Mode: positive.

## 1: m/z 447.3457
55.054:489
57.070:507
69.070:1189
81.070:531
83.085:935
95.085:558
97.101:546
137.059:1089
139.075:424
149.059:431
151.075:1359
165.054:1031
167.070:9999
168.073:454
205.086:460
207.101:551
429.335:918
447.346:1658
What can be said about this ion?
Composition C28H47O4+; not identified further. RT 1529 s.
Assigned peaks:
  55.054 C4H7+
  57.070 C4H9+
  69.070 C5H9+
  81.070 C6H9+
  83.085 C6H11+
  95.085 C7H11+
  97.101 C7H13+
  137.059 C8H9O2+
  139.075 C8H11O2+
  149.059 C9H9O2+
  151.075 C9H11O2+
  165.054 C9H9O3+
  167.070 C9H11O3+
  205.086 C12H13O3+
  207.101 C12H15O3+
  429.335 C28H45O3+ (H2O lost)
  447.346 precursor

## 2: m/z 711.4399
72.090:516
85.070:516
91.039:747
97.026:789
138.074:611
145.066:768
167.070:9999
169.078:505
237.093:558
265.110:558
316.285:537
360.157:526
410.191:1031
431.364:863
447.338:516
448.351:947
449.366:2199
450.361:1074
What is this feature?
No annotation. RT 1532 s.

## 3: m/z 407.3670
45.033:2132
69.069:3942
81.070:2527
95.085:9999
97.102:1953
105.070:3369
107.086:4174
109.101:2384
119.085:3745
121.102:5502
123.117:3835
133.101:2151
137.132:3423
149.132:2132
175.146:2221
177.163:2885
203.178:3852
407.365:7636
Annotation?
Composition C30H47+; not identified further. RT 1536 s.
Assigned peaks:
  69.069 C5H9+
  81.070 C6H9+
  95.085 C7H11+
  97.102 C7H13+
  105.070 C8H9+
  107.086 C8H11+
  109.101 C8H13+
  119.085 C9H11+
  121.102 C9H13+
  123.117 C9H15+
  133.101 C10H13+
  137.132 C10H17+
  149.132 C11H17+
  177.163 C13H21+
  203.178 C15H23+
  407.365 precursor

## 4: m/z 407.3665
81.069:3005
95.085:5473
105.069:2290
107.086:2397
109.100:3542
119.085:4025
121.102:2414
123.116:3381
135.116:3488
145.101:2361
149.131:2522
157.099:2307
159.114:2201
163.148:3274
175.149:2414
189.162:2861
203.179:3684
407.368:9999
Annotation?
Composition C30H47+; not identified further. RT 1536 s.
Assigned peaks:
  81.069 C6H9+
  95.085 C7H11+
  105.069 C8H9+
  107.086 C8H11+
  109.100 C8H13+
  119.085 C9H11+
  121.102 C9H13+
  123.116 C9H15+
  135.116 C10H15+
  145.101 C11H13+
  163.148 C12H19+
  189.162 C14H21+
  203.179 C15H23+
  407.368 precursor

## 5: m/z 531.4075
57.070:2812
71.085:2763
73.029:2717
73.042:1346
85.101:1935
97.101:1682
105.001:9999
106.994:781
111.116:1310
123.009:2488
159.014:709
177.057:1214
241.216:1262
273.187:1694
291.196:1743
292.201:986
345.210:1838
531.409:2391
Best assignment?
Level 3: C30H58O5S | [M+H]+ | CCCCCCCCCCCCOC(=O)CCSCCC(=O)OCCCCCCC(O)CCCCC or isomer Branching and double-bond position are not determined by this spectrum. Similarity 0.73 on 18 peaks. RT 1539 s.
Assigned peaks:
  71.085 C5H11+
  73.029 C3H5O2+
  85.101 C6H13+
  97.101 C7H13+
  105.001 C3H5O2S+
  111.116 C8H15+
  241.216 C15H29O2+
  273.187 C15H29O2S+
  291.196 C18H27O3+
  345.210 C18H33O4S+
  531.409 precursor

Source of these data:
Source: Nepenthes x ventrata
Acquired on: Bruker Daltonics maXis series
This injection: method: concentrated injection, positive mode; time: 72 h; material: leaf blade; treatment: untreated (no prey); extract: polar (methanol buffer)
Study: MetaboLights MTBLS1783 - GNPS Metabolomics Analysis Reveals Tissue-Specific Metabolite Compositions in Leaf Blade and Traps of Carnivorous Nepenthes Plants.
Tags: GNPS Metabolomics MetaboLights
